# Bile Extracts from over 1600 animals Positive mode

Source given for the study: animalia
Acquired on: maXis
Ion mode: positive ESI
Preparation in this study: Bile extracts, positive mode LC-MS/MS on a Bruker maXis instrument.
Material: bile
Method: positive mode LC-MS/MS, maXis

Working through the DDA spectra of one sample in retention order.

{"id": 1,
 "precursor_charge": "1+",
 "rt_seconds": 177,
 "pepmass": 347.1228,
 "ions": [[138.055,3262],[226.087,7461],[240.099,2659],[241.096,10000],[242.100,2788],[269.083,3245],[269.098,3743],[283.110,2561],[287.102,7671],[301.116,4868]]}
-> Tentative composition C17H19N2O6+.
Peak assignments: m/z 138.055 C7H8NO2+; m/z 226.087 C14H12NO2+; m/z 240.099 C12H16O5+•; m/z 241.096 C14H13N2O2+; m/z 287.102 C15H15N2O4+; m/z 301.116 C16H17N2O4+

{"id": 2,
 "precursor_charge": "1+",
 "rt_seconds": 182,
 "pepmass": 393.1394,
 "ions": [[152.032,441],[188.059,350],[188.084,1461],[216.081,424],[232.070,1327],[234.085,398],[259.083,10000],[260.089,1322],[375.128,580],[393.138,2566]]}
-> C17H21N4O7+; most likely C17H20N4O7 as [M+H]+. No structure assigned.
Peak assignments: m/z 188.084 C12H12O2+•; m/z 216.081 C16H10N+; m/z 232.070 C11H10N3O3+; m/z 259.083 C12H11N4O3+; m/z 375.128 C17H19N4O6+; m/z 393.138 C17H21N4O7+ (precursor)
Possible structures for C17H20N4O7 [M+H]+ (probability): Cc1cc2nc3c(=O)[nH]c(=O)nc-3n(CC(O)C(O)C(O)CO)c2cc1CO (0.17); Riboflavol, Cc1cc2nc3c(=O)n(O)c(=O)nc-3n(CC(O)C(O)C(O)CO)c2cc1C (0.10); Cc1cc2c(nc3c(=O)[nH]c(=O)nc-3n2CC(O)C(O)C(O)CO)c(O)c1C (in silico) (0.06); Cc1cc2nc3c(=O)[nH]c(=O)nc-3n(CC(O)C(O)C(O)CO)c2c(O)c1C (in silico) (0.04); something else (0.63)

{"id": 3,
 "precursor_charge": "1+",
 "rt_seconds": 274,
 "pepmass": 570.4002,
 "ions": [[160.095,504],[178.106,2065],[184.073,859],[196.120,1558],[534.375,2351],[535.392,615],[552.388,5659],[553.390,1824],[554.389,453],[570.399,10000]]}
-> C31H56NO8+; most likely C31H55NO8 as [M+H]+. No structure assigned.
Peak assignments: m/z 178.106 C7H16NO4+; m/z 534.375 C31H52NO6+; m/z 552.388 C31H54NO7+; m/z 570.399 C31H56NO8+ (precursor)
Possible structures for C31H55NO8 [M+H]+ (probability): CC(CCC(=O)N(C)CC(O)C(O)C(O)C(O)CO)C1CCC2C3C(O)CC4CC(O)CCC4(C)C3CCC12C (0.43); CC(CCC(=O)N(C)CC(O)C(O)C(O)C(O)CO)C1CCC2C3CCC4CC(O)CCC4(C)C3CC(O)C12C (in silico) (0.13); something else (0.44)

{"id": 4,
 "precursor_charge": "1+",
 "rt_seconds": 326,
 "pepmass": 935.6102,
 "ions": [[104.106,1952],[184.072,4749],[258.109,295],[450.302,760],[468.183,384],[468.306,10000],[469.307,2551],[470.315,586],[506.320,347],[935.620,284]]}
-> The ion is C44H93N2O14P2+. Likely class: Glycerophospholipids.
Peak assignments: m/z 104.106 C5H14NO+; m/z 468.306 C22H47NO7P+

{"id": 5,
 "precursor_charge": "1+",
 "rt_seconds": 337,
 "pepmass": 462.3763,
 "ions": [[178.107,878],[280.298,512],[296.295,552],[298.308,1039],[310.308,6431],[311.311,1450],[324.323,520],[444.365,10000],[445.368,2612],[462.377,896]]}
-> C25H52NO6+; most likely C25H51NO6 as [M+H]+. No structure assigned. Likely class: Fatty Acyls.
Peak assignments: m/z 178.107 C7H16NO4+; m/z 280.298 C19H38N+; m/z 296.295 C19H38NO+; m/z 298.308 C19H40NO+; m/z 310.308 C20H40NO+; m/z 444.365 C25H50NO5+; m/z 462.377 C25H52NO6+ (precursor)

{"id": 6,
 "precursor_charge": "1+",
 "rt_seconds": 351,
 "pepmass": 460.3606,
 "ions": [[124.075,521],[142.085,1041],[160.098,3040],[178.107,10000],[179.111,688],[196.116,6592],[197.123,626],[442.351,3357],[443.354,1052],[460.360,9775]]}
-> C25H50NO6+; most likely C25H49NO6 as [M+H]+. No structure assigned. Likely class: Fatty Acyls.
Peak assignments: m/z 124.075 C7H10NO+; m/z 142.085 C7H12NO2+; m/z 178.107 C7H16NO4+; m/z 196.116 C7H18NO5+; m/z 442.351 C25H48NO5+; m/z 460.360 C25H50NO6+ (precursor)

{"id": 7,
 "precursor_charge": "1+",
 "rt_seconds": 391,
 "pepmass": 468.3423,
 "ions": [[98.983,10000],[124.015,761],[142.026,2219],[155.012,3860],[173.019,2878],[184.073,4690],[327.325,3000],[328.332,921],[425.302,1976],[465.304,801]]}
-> The ion is C23H51NO6P+. Likely class: Glycerophospholipids.
Peak assignments: m/z 98.983 H4O4P+; m/z 124.015 C2H7NO3P+; m/z 142.026 C2H9NO4P+; m/z 327.325 C21H43O2+; m/z 425.302 C21H46O6P+

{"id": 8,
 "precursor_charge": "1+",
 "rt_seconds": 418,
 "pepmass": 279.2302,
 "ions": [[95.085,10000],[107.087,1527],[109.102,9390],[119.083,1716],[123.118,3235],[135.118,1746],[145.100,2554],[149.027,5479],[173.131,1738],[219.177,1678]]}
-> The ion is C18H31O2+.
Peak assignments: m/z 95.085 C7H11+; m/z 109.102 C8H13+; m/z 123.118 C9H15+; m/z 145.100 C11H13+
